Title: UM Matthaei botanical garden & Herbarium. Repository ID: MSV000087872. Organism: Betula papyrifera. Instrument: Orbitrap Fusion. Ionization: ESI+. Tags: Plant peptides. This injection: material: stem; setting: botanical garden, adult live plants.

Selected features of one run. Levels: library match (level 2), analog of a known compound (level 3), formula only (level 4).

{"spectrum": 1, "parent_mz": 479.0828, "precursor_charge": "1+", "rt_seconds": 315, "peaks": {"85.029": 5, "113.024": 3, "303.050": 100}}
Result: Quercetin-3-O-glucuronide, C21H18O13, [M+H]+, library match (level 2). SMILES O=C(O)C1OC(Oc2c(-c3ccc(O)c(O)c3)oc3cc(O)cc(O)c3c2=O)C(O)C(O)C1O Regioisomers cannot be ruled out by MS2.
Peak formulas, by exact mass: 85.029 C4H5O2+; 113.024 C5H5O3+; 303.050 C15H11O7+

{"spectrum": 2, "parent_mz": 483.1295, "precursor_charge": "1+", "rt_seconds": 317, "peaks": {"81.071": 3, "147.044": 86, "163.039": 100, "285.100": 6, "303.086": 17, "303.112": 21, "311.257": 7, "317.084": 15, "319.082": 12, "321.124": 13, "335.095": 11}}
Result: Ion formula C25H23O10+; adduct and structure open. Estimated probability 1.00.
Peak formulas, by exact mass: 147.044 C9H7O2+; 163.039 C9H7O3+; 303.086 C16H15O6+; 319.082 C16H15O7+

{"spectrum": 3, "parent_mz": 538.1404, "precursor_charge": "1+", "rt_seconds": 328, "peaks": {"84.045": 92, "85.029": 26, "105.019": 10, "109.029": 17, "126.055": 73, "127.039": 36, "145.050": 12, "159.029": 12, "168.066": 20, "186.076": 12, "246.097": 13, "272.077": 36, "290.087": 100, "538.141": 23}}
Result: Tentative composition C20H28NO16+. Estimated probability 0.75.
Peak formulas, by exact mass: 84.045 C4H6NO+; 85.029 C4H5O2+; 105.019 C3H5O4+; 109.029 C6H5O2+; 126.055 C6H8NO2+; 127.039 C6H7O3+; 145.050 C6H9O4+; 159.029 C6H7O5+; 168.066 C8H10NO3+; 186.076 C8H12NO4+; 246.097 C10H16NO6+; 272.077 C11H14NO7+; 290.087 C11H16NO8+; 538.141 precursor

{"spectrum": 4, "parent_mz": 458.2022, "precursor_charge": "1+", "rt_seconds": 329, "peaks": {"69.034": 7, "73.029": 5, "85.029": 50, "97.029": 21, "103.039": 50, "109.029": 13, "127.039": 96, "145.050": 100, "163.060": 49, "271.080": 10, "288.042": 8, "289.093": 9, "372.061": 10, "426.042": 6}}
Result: C21H32NO10+; most likely C21H28O10 as [M+NH4]+. No structure assigned. Estimated probability 0.98.
Peak formulas, by exact mass: 69.034 C4H5O+; 73.029 C3H5O2+; 85.029 C4H5O2+; 97.029 C5H5O2+; 103.039 C4H7O3+; 109.029 C6H5O2+; 127.039 C6H7O3+; 145.050 C6H9O4+; 163.060 C6H11O5+; 271.080 C12H15O7+; 289.093 C12H17O8+
Structure candidates for C21H28O10 [M+NH4]+, most likely first: C=CCc1ccc(OC2OC(COC(=O)CC(C)(O)CC(=O)O)C(O)C(O)C2O)cc1 (in silico): 11%; Longumoside B, CC(CC(=O)O)(CC(=O)O)OCC1OC(OCC=Cc2ccccc2)C(O)C(O)C1O: 5%; none of these: 84%

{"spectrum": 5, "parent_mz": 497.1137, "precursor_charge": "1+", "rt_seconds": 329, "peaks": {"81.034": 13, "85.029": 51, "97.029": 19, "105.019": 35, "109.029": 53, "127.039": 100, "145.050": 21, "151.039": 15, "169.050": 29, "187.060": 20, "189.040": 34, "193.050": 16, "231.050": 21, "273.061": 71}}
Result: Tentative composition C18H25O16+. Estimated probability 0.77.
Peak formulas, by exact mass: 81.034 C5H5O+; 85.029 C4H5O2+; 97.029 C5H5O2+; 105.019 C3H5O4+; 109.029 C6H5O2+; 127.039 C6H7O3+; 145.050 C6H9O4+; 151.039 C8H7O3+; 169.050 C8H9O4+; 187.060 C8H11O5+; 189.040 C7H9O6+; 193.050 C10H9O4+; 231.050 C9H11O7+; 273.061 C11H13O8+

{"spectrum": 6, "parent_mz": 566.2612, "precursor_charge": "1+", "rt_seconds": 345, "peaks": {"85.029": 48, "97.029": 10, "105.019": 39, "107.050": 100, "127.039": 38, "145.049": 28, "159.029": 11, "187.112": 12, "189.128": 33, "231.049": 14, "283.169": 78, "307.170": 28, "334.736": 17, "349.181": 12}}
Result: C28H40NO11+; most likely C28H36O11 as [M+NH4]+. No structure assigned. Estimated probability 0.98.
Peak formulas, by exact mass: 85.029 C4H5O2+; 97.029 C5H5O2+; 105.019 C3H5O4+; 107.050 C7H7O+; 127.039 C6H7O3+; 145.049 C6H9O4+; 159.029 C6H7O5+; 187.112 C13H15O+; 189.128 C13H17O+; 231.049 C9H11O7+; 283.169 C19H23O2+; 307.170 C21H23O2+
Structure candidates for C28H36O11 [M+NH4]+, most likely first: O=C(O)CC(=O)OCC1OC(OC(CCCCc2ccc(O)cc2)CCc2ccc(O)cc2)C(O)C(O)C1O (in silico): 16%; none of these: 84%

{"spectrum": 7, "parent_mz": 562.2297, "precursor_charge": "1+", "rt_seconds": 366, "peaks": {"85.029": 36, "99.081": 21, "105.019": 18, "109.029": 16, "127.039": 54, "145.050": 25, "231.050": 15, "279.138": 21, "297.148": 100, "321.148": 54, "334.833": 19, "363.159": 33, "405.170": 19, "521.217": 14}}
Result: C28H36NO11+; most likely C28H32O11 as [M+NH4]+. No structure assigned. Estimated probability 0.97.
Peak formulas, by exact mass: 85.029 C4H5O2+; 99.081 C6H11O+; 105.019 C3H5O4+; 109.029 C6H5O2+; 127.039 C6H7O3+; 145.050 C6H9O4+; 231.050 C9H11O7+; 279.138 C19H19O2+; 297.148 C19H21O3+; 321.148 C21H21O3+; 363.159 C23H23O4+; 405.170 C25H25O5+

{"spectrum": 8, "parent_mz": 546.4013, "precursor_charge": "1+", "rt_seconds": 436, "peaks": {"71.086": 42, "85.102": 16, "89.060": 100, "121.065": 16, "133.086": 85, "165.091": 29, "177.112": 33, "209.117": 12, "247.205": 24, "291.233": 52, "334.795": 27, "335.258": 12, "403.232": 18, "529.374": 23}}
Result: Level 3: related to the [M+NH4]+ ion of Nonoxynol-9, CCCCCCCCCc1ccc(OCCOCCOCCOCCOCCOCCOCCOCCOCCO)cc1, with -C4H8O2 (-88.0524 Da). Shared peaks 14, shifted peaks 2. So [M+NH4]+ of C29H52O8. The link is tentative.
Peak formulas, by exact mass: 71.086 C5H11+; 85.102 C6H13+; 121.065 C8H9O+; 165.091 C10H13O2+; 209.117 C12H17O3+; 247.205 C17H27O+; 291.233 C19H31O2+; 403.232 C20H35O8+; 529.374 C29H53O8+ (NH3 lost)

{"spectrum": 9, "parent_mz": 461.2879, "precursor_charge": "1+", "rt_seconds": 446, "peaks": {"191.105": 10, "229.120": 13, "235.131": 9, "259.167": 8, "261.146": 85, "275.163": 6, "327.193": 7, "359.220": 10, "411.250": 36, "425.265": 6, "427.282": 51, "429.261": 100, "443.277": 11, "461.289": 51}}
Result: C25H42NaO6+; most likely C25H42O6 as [M+Na]+. No structure assigned. Estimated probability 0.94.
Peak formulas, by exact mass: 191.105 C10H16NaO2+; 229.120 C13H18NaO2+; 235.131 C12H20NaO3+; 259.167 C15H24NaO2+; 261.146 C14H22NaO3+; 275.163 C15H24NaO3+; 327.193 C19H28NaO3+; 359.220 C20H32NaO4+; 429.261 C24H38NaO5+ (CH4O lost); 443.277 C25H40NaO5+ (H2O lost); 461.289 precursor
Structure candidates for C25H42O6 [M+Na]+, most likely first: COC(=O)C(C)C1CCC(C)(CCC=C(C)CCC(=O)C(C)(C)CCCC(C)=O)OO1: 10%; Herboxidiene, COC(C(C)O)C(C)C1OC1(C)CC(C)C=CC=C(C)C1OC(CC(=O)O)CCC1C: 5%; none of these: 85%

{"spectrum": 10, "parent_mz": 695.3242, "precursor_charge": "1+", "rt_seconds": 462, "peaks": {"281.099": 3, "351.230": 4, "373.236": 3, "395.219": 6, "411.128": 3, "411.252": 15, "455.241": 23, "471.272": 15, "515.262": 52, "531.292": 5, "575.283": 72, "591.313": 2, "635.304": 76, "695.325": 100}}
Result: C33H52NaO14+; most likely C33H52O14 as [M+Na]+. No structure assigned. Estimated probability 0.94.
Peak formulas, by exact mass: 351.230 C22H32NaO2+; 395.219 C23H32NaO4+; 455.241 C25H36NaO6+; 471.272 C26H40NaO6+; 515.262 C27H40NaO8+; 531.292 C28H44NaO8+; 635.304 C31H48NaO12+ (C2H4O2 lost); 695.325 precursor

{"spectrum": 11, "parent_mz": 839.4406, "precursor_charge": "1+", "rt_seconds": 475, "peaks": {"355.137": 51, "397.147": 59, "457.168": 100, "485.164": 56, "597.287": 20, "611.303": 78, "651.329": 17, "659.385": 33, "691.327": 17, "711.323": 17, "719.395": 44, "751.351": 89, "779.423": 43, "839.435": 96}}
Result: Unassigned.

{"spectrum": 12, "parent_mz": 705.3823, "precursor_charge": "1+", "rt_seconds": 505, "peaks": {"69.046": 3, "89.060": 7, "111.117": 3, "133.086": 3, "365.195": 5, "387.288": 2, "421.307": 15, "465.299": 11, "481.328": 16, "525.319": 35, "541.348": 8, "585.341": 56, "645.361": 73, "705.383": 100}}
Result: C36H58NaO12+; most likely C36H58O12 as [M+Na]+. No structure assigned. Likely class: Steroids and steroid derivatives. Estimated probability 0.97.
Peak formulas, by exact mass: 89.060 C4H9O2+; 421.307 C27H42NaO2+; 465.299 C28H42NaO4+; 481.328 C29H46NaO4+; 525.319 C30H46NaO6+; 645.361 C34H54NaO10+ (C2H4O2 lost); 705.383 precursor
